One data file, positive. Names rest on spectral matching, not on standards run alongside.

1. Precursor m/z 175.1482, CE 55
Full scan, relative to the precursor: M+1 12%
++ 5–20 %: 60.917, 117.070 [C9H9+ loss of C4H10], 131.086 [C10H11+ loss of C3H8], 134.094, 136.074, 147.044, 159.105. +++ 20–50 %: 67.055 [C5H7+], 79.055 [C6H7+ loss of C7H12], 95.086 [C7H11+ loss of C6H8], 107.086 [C8H11+ loss of C5H8], 118.066, 132.081, 144.081, 147.117 [C11H15+ loss of C2H4]. ++++ > 50 %: 81.071 [C6H9+ loss of C7H10], 91.055 [C7H7+ loss of C6H12], 93.070 [C7H9+ loss of C6H10], 105.070 [C8H9+ loss of C5H10], 119.086 [C9H11+ loss of C4H8], 133.101 [C10H13+ loss of C3H6], 175.148 [C13H19+ precursor].
-> The ion is C13H19+. It comes off at 12.5 min.

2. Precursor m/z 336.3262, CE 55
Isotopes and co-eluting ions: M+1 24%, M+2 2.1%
++ 5–20 %: 71.086 [C5H11+], 100.076 [C5H10NO+], 105.070 [C8H9+], 107.086 [C8H11+], 111.081 [C7H11O+], 119.086 [C9H11+], 121.102 [C9H13+], 133.101 [C10H13+], 135.117 [C10H15+], 147.117 [C11H15+]. +++ 20–50 %: 57.071 [C4H9+], 79.055 [C6H7+], 83.086 [C6H11+], 91.055 [C7H7+], 93.071 [C7H9+], 97.102 [C7H13+], 109.102 [C8H13+]. ++++ > 50 %: 55.055 [C4H7+], 67.055 [C5H7+], 69.071 [C5H9+], 81.071 [C6H9+], 95.086 [C7H11+].
-> The ion is C22H42NO+. It comes off at 12.5 min.

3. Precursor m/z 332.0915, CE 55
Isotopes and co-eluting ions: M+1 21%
++ 5–20 %: 92.050 [C6H6N+], 93.058, 105.034 [C7H5O+], 121.065, 170.061 [C11H8NO+], 182.060 [C12H8NO+], 198.055 [C12H8NO2+], 210.055 [C13H8NO2+], 211.063 [C13H9NO2+•], 227.058 [C13H9NO3+•], 230.096, 244.075, 254.045, 258.186, 286.086, 304.097. +++ 20–50 %: 238.050 [C14H8NO3+ loss of C6H6O], 255.053 [C14H9NO4+•], 332.092 [C20H14NO4+ precursor]. ++++ > 50 %: 226.050 [C13H8NO3+], 239.058 [C14H9NO3+•], 314.081.
-> The ion is C20H14NO4+. Class: Anthracenes. It comes off at 11.9 min.

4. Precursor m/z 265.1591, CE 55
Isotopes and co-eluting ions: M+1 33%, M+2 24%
++ 5–20 %: 55.055 [C4H7+], 67.055 [C5H7+], 69.071 [C5H9+], 79.055 [C6H7+], 81.070 [C6H9+], 83.086 [C6H11+], 93.070 [C7H9+], 95.086 [C7H11+], 105.070 [C8H9+], 107.086 [C8H11+], 109.101 [C8H13+], 116.062 [C9H8+•], 121.101 [C9H13+], 129.070 [C10H9+], 133.065 [C9H9O+], 165.070 [C13H9+], 203.143, 220.178. +++ 20–50 %: 91.055 [C7H7+], 219.174. ++++ > 50 %: 131.086 [C10H11+], 159.081 [C11H11O+].
-> Likely formula C19H20O ([M+H]+, ion C19H21O+). It comes off at 12.4 min.

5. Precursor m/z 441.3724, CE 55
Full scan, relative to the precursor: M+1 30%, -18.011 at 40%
++ 5–20 %: 67.055 [C5H7+], 69.071 [C5H9+], 79.055 [C6H7+], 105.070 [C8H9+], 123.117 [C9H15+], 135.117 [C10H15+], 145.101 [C11H13+], 147.117 [C11H15+], 159.117 [C12H15+], 161.132 [C12H17+], 173.133 [C13H17+], 187.148 [C14H19+], 229.196 [C17H25+], 304.869. +++ 20–50 %: 81.071 [C6H9+], 93.070 [C7H9+], 107.086 [C8H11+], 109.102 [C8H13+], 119.086 [C9H11+], 121.101 [C9H13+], 133.101 [C10H13+]. ++++ > 50 %: 95.086 [C7H11+].
-> Likely formula C30H48O2 ([M+H]+, ion C30H49O2+). Class: Prenol lipids. It comes off at 11.8 min.
Chance of each structure for C30H48O2 [M+H]+: Soyaspongenol C, CC1(C)C=CC2(C)CCC3(C)C(=CCC4C5(C)CCC(O)C(C)(CO)C5CCC43C)C2C1, p=0.08; betulone, C=C(C)C1CCC2(CO)CCC3(C)C(CCC4C5(C)CCC(=O)C(C)(C)C5CCC43C)C12, p=0.08; allobetulone, CC1(C)CCC23CCC4(C)C(CCC5C6(C)CCC(=O)C(C)(C)C6CCC54C)C2C1OC3, p=0.06; something else, p=0.78

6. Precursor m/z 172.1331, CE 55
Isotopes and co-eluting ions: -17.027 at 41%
++ 5–20 %: 51.027, 51.068, 55.056, 57.034 [C3H5O+], 60.978, 61.019, 65.900, 68.050, 81.071 [C6H9+ loss of C3H9NO2], 86.097, 89.071, 95.086 [C7H11+ loss of C2H7NO2], 99.997, 119.061, 131.086, 148.977. +++ 20–50 %: 55.055 [C4H7+], 69.071 [C5H9+], 72.045, 83.086 [C6H11+ loss of C3H7NO2]. ++++ > 50 %: 67.055 [C5H7+], 109.102 [C8H13+ loss of CH5NO2].
-> The ion is C9H18NO2+. It comes off at 12.0 min.

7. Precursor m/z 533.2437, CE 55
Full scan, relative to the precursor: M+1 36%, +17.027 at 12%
+ ≤ 5 %: 55.055, 98.061 [C5H8NO+]. ++ 5–20 %: 72.082 [C4H10N+], 180.089. +++ 20–50 %: 178.078 [C14H10+•]. ++++ > 50 %: 179.086 [C14H11+].
-> Likely formula C34H32N2O4 ([M+H]+, ion C34H33N2O4+). It comes off at 12.4 min.
Chance of each structure for C34H32N2O4 [M+H]+: O=C(NCCCCNC(=O)OCC1c2ccccc2-c2ccccc21)OCC1c2ccccc2-c2ccccc21 (in silico), p=0.23; something else, p=0.77

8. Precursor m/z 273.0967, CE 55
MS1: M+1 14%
+ ≤ 5 %: 59.074, 65.920, 65.996, 66.000, 100.006, 105.071, 123.117, 133.873, 145.101, 156.896, 253.042, 260.138. ++ 5–20 %: 57.071 [C4H9+], 61.029 [C2H5O2+], 87.008 [C3H3O3+], 157.014 [C6H5O5+], 203.032, 203.044. +++ 20–50 %: 111.008 [C5H3O3+], 139.003. ++++ > 50 %: 68.998 [C3HO2+], 129.018 [C5H5O4+].
-> The ion is C12H17O7+. Class: Carboxylic acids and derivatives. It comes off at 12.2 min.

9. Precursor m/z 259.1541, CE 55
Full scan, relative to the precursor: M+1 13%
+ ≤ 5 %: 111.008, 130.022, 167.073, 207.820. ++ 5–20 %: 57.071 [C4H9+], 87.008 [C3H3O3+]. +++ 20–50 %: 68.998 [C3HO2+]. ++++ > 50 %: 129.019 [C5H5O4+].
-> Likely formula C13H22O5 ([M+H]+, ion C13H23O5+). Class: Keto acids and derivatives. It comes off at 12.3 min.
Chance of each structure for C13H22O5 [M+H]+: dibutyl 3-oxopentanedioate, CCCCOC(=O)CC(=O)CC(=O)OCCCC, p=0.09; dibutyl 2-acetylpropanedioate, CCCCOC(=O)C(C(C)=O)C(=O)OCCCC, p=0.05; ditert-butyl 3-oxopentanedioate, CC(C)(C)OC(=O)CC(=O)CC(=O)OC(C)(C)C, p=0.03; something else, p=0.83

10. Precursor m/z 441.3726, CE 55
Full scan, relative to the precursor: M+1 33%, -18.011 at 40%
++ 5–20 %: 69.071 [C5H9+], 111.081 [C7H11O+], 123.117 [C9H15+], 131.086 [C10H11+], 145.101 [C11H13+], 149.133 [C11H17+], 173.133 [C13H17+], 229.195 [C17H25+]. +++ 20–50 %: 67.055 [C5H7+], 81.071 [C6H9+], 93.070 [C7H9+], 105.070 [C8H9+], 109.102 [C8H13+], 119.086 [C9H11+], 121.101 [C9H13+], 133.101 [C10H13+], 135.117 [C10H15+], 147.117 [C11H15+], 159.117 [C12H15+], 161.133 [C12H17+]. ++++ > 50 %: 95.086 [C7H11+], 107.086 [C8H11+].
-> The ion is C30H49O2+. Class: Prenol lipids. It comes off at 12.2 min.
Chance of each structure for C30H48O2 [M+H]+: allobetulone, CC1(C)CCC23CCC4(C)C(CCC5C6(C)CCC(=O)C(C)(C)C6CCC54C)C2C1OC3, p=0.08; Betulinaldehyde, C=C(C)C1CCC2(C=O)CCC3(C)C(CCC4C5(C)CCC(O)C(C)(C)C5CCC43C)C12, p=0.04; CC1(C)CCC23CCC4(C)C(CCC5C6(C)C(=O)CCC(C)(C)C6CCC54C)C2C1OC3, p=0.04; C=C(C=O)C1CCC2(C)CCC3(C)C(CCC4C5(C)CCC(O)C(C)(C)C5CCC43C)C12, p=0.03; something else, p=0.81

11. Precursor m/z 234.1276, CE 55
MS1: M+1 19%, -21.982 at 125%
+ ≤ 5 %: 60.942, 60.960, 67.003, 81.071, 95.086, 128.050 [C9H6N+], 131.836, 165.070 [C13H9+ loss of C4H7N], 178.078, 202.078, 205.085, 207.117 [C16H15+ loss of HCN], 211.936, 214.133, 217.089, 220.108, 232.112. ++ 5–20 %: 192.093 [C15H12+•]. +++ 20–50 %: 204.081 [C15H10N+ loss of C2H6], 218.096 [C16H12N+ loss of CH4], 219.104 [C16H13N+•]. ++++ > 50 %: 234.128 [C17H16N+ precursor].
-> The ion is C17H16N+. It comes off at 11.9 min.

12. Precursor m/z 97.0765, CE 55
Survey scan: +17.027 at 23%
+ ≤ 5 %: 56.943, 60.943, 72.938, 80.050, 81.045. ++ 5–20 %: 53.039 [C4H5+ loss of CH4N2], 55.019, 56.050 [C3H6N+ loss of C2H3N], 56.965, 70.066 [C4H8N+ loss of HCN]. +++ 20–50 %: 97.077 [C5H9N2+ precursor]. ++++ > 50 %: 55.055 [C4H7+ loss of CH2N2], 56.014.
-> The ion is C5H9N2+. It comes off at 11.9 min.

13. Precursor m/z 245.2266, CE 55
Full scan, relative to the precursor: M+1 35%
++ 5–20 %: 57.071 [C4H9+], 70.066, 135.117 [C10H15+], 245.226 [C18H29+ precursor]. +++ 20–50 %: 55.055 [C4H7+], 69.071 [C5H9+], 109.102 [C8H13+], 120.081, 121.102 [C9H13+], 161.133 [C12H17+ loss of C6H12], 175.148 [C13H19+ loss of C5H10]. ++++ > 50 %: 67.055 [C5H7+], 79.055 [C6H7+], 81.071 [C6H9+], 91.055 [C7H7+], 93.070 [C7H9+], 95.086 [C7H11+], 105.070 [C8H9+], 107.086 [C8H11+], 119.086 [C9H11+], 133.102 [C10H13+], 147.117 [C11H15+ loss of C7H14].
-> Formula only (level 4): ion C18H29+; adduct uncertain. It comes off at 12.5 min.

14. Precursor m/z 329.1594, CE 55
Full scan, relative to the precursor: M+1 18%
+ ≤ 5 %: 87.008, 110.060, 130.022, 304.879. ++ 5–20 %: 57.071 [C4H9+], 61.029 [C2H5O2+], 157.013 [C6H5O5+]. +++ 20–50 %: 68.998 [C3HO2+], 111.008 [C5H3O3+], 139.003. ++++ > 50 %: 129.019 [C5H5O4+].
-> The ion is C16H25O7+. Class: Carboxylic acids and derivatives. It comes off at 12.4 min.
Chance of each structure for C16H26O8 [M+H-H2O]+: CCCCCCCCOC(=O)CC(O)(CC(=O)OC(C)=O)C(=O)O, p=0.10; CCCCOC(=O)CC(O)(CC(=O)OCCCC)C(=O)OC(C)=O, p=0.09; CCCCOC(=O)CC(O)(CC(=O)OC(C)=O)C(=O)OCCCC, p=0.09; 3-acetyloxycarbonyl-3-hydroxy-5-octoxy-5-oxopentanoic acid, CCCCCCCCOC(=O)CC(O)(CC(=O)O)C(=O)OC(C)=O, p=0.05; CCCCC(CC)COC(=O)CC(O)(CC(=O)OC(C)=O)C(=O)O, p=0.05; something else, p=0.62

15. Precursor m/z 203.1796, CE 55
++ 5–20 %: 55.055 [C4H7+], 69.071 [C5H9+], 79.055 [C6H7+], 81.071 [C6H9+], 93.070 [C7H9+], 107.086 [C8H11+ loss of C7H12], 121.043, 121.102 [C9H13+ loss of C6H10], 135.117 [C10H15+ loss of C5H8], 145.102 [C11H13+ loss of C4H10], 159.117 [C12H15+ loss of C3H8], 175.148 [C13H19+ loss of C2H4]. +++ 20–50 %: 67.055 [C5H7+], 91.055 [C7H7+], 109.102 [C8H13+ loss of C7H10], 161.132 [C12H17+ loss of C3H6], 203.180 [C15H23+ precursor]. ++++ > 50 %: 95.086 [C7H11+], 105.070 [C8H9+ loss of C7H14], 119.086 [C9H11+ loss of C6H12], 133.101 [C10H13+ loss of C5H10], 147.117 [C11H15+ loss of C4H8].
-> The ion is C15H23+. It comes off at 12.2 min.

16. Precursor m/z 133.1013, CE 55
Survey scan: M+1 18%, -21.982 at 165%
+ ≤ 5 %: 65.899, 79.055 [C6H7+ loss of C4H6], 92.058, 93.972, 106.088. ++ 5–20 %: 133.102 [C10H13+ precursor]. +++ 20–50 %: 104.063 [C8H8+•], 105.070 [C8H9+ loss of C2H4]. ++++ > 50 %: 91.055 [C7H7+ loss of C3H6].
-> The ion is C10H13+. It comes off at 12.4 min.

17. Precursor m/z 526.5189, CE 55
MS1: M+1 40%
++ 5–20 %: 55.055 [C4H7+], 67.055 [C5H7+], 69.071 [C5H9+], 71.086 [C5H11+], 73.029 [C3H5O2+], 81.071 [C6H9+], 83.086 [C6H11+], 85.102 [C6H13+], 95.086 [C7H11+], 178.078, 179.086, 255.232 [C16H31O2+], 271.283, 284.267, 288.291 [C17H38NO2+], 304.876. +++ 20–50 %: 57.071 [C4H9+], 70.066, 88.076, 102.092. ++++ > 50 %: 270.279 [C17H36NO+], 283.263 [C18H35O2+].
-> The ion is C33H68NO3+. It comes off at 12.2 min.

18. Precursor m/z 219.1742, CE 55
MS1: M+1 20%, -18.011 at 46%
+++ 20–50 %: 57.071 [C4H9+], 67.055 [C5H7+], 69.071 [C5H9+], 79.055 [C6H7+], 81.071 [C6H9+], 91.055 [C7H7+], 93.070 [C7H9+], 109.102 [C8H13+], 121.101 [C9H13+ loss of C6H10O], 131.086 [C10H11+ loss of C5H12O], 133.101 [C10H13+ loss of C5H10O], 135.117 [C10H15+ loss of C5H8O], 159.117 [C12H15+ loss of C3H8O], 205.892. ++++ > 50 %: 95.086 [C7H11+], 105.070 [C8H9+], 107.086 [C8H11+], 119.086 [C9H11+], 145.101 [C11H13+ loss of C4H10O], 161.133 [C12H17+ loss of C3H6O], 203.143 [C14H19O+ loss of CH4], 219.175 [C15H23O+ precursor].
-> Level 4: C15H23O+. It comes off at 12.1 min.

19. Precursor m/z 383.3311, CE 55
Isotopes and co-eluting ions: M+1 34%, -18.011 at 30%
++ 5–20 %: 145.101 [C11H13+], 175.148 [C13H19+]. +++ 20–50 %: 67.055 [C5H7+], 69.071 [C5H9+], 79.055 [C6H7+], 91.055 [C7H7+], 105.071 [C8H9+], 109.102 [C8H13+], 133.102 [C10H13+], 135.117 [C10H15+], 147.117 [C11H15+], 149.133 [C11H17+], 159.117 [C12H15+], 161.133 [C12H17+], 163.149 [C12H19+], 179.086. ++++ > 50 %: 81.071 [C6H9+], 93.071 [C7H9+], 95.086 [C7H11+], 107.086 [C8H11+], 119.086 [C9H11+], 121.101 [C9H13+].
-> The ion is C27H43O+. Class: Steroids and steroid derivatives. It comes off at 12.3 min.

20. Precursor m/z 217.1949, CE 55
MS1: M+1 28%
++ 5–20 %: 177.070, 206.817. +++ 20–50 %: 67.055 [C5H7+], 69.071 [C5H9+], 91.055 [C7H7+], 93.070 [C7H9+], 107.086 [C8H11+], 121.102 [C9H13+ loss of C7H12], 123.117 [C9H15+ loss of C7H10], 129.070, 135.117 [C10H15+ loss of C6H10], 138.995, 145.101 [C11H13+ loss of C5H12], 217.196 [C16H25+ precursor]. ++++ > 50 %: 81.071 [C6H9+], 95.086 [C7H11+], 105.070 [C8H9+], 109.102 [C8H13+], 119.086 [C9H11+ loss of C7H14], 133.101 [C10H13+ loss of C6H12], 147.117 [C11H15+ loss of C5H10], 161.133 [C12H17+ loss of C4H8].
-> The ion is C16H25+. It comes off at 12.2 min.

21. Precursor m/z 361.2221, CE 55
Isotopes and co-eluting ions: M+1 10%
+ ≤ 5 %: 57.071 [C4H9+ (piece *CCCC)], 87.008 [C3H3O3+], 130.022, 157.013 [C6H5O5+]. ++ 5–20 %: 68.998 [C3HO2+], 111.008 [C5H3O3+], 139.003. ++++ > 50 %: 129.019 [C5H5O4+].
-> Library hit: Tributyl citrate; C18H32O7; [M+H]+; CCCCOC(=O)CC(O)(CC(=O)OCCCC)C(=O)OCCCC. Class: Carboxylic acids and derivatives. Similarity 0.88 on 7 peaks. It comes off at 12.4 min.

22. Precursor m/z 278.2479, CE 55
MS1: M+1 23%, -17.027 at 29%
++ 5–20 %: 55.055 [C4H7+], 57.071 [C4H9+], 69.071 [C5H9+], 91.055 [C7H7+], 105.070 [C8H9+], 119.086 [C9H11+], 121.029, 123.117 [C9H15+], 131.086 [C10H11+], 133.102 [C10H13+], 135.117 [C10H15+], 145.101 [C11H13+], 149.133 [C11H17+]. +++ 20–50 %: 79.055 [C6H7+], 93.070 [C7H9+], 107.086 [C8H11+], 109.102 [C8H13+], 121.101 [C9H13+]. ++++ > 50 %: 67.055 [C5H7+], 81.071 [C6H9+], 95.086 [C7H11+], 149.023.
-> The ion is C18H32NO+. It comes off at 12.2 min.

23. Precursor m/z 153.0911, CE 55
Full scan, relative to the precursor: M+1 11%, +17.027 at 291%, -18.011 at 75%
++ 5–20 %: 55.019 [C3H3O+ loss of C6H10O], 70.943, 71.941, 83.086 [C6H11+ loss of C3H2O2], 95.050 [C6H7O+ loss of C3H6O], 97.065 [C6H9O+ loss of C3H4O], 111.969, 112.087, 125.096 [C8H13O+ loss of CO], 126.103, 153.091 [C9H13O2+ precursor]. +++ 20–50 %: 55.055 [C4H7+ loss of C5H6O2], 67.055 [C5H7+ loss of C4H6O2], 81.071 [C6H9+ loss of C3H4O2], 91.055 [C7H7+ loss of C2H6O2], 109.065 [C7H9O+ loss of C2H4O], 111.081 [C7H11O+ loss of C2H2O], 117.070 [C9H9+ loss of 2 H2O], 135.081 [C9H11O+ loss of H2O]. ++++ > 50 %: 79.055 [C6H7+ loss of C3H6O2], 93.070 [C7H9+ loss of C2H4O2], 107.086 [C8H11+ loss of CH2O2].
-> The ion is C9H13O2+. It comes off at 11.8 min.

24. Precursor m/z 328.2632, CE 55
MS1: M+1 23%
++ 5–20 %: 69.071 [C5H9+], 72.045 [C3H6NO+], 74.061 [C3H8NO+], 91.055 [C7H7+], 109.101 [C8H13+], 114.092 [C6H12NO+], 129.070 [C10H9+], 130.065 [C9H8N+], 143.086 [C11H11+], 145.101 [C11H13+], 157.101 [C12H13+], 175.148 [C13H19+], 179.086 [C14H11+], 304.865, 304.885. +++ 20–50 %: 117.070 [C9H9+], 131.086 [C10H11+], 159.117 [C12H15+], 173.133 [C13H17+], 185.133 [C14H17+]. ++++ > 50 %: 133.101 [C10H13+], 328.263 [C22H34NO+ precursor].
-> Likely formula C22H33NO ([M+H]+, ion C22H34NO+). Class: Prenol lipids. It comes off at 11.9 min.

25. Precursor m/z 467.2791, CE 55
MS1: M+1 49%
++ 5–20 %: 57.071 [C4H9+], 75.997, 104.063, 147.081 [C10H11O+], 156.112, 178.078 [C14H10+•], 179.086 [C14H11+], 283.263, 382.968. +++ 20–50 %: 105.070 [C8H9+]. ++++ > 50 %: 91.055 [C7H7+], 133.102 [C10H13+].
-> Tentative composition C29H39O5+. It comes off at 12.4 min.

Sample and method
Source: Bacteroides thetaiotaomicron
MS platform: Thermo Q-Exactive HF
Strain: ATCC 29148
Time: 24 h
Method: Fmoc-derivatization-LC-HRMS
Treatment: 13C-labelled inulin tracer
Material: microbial cells
Project: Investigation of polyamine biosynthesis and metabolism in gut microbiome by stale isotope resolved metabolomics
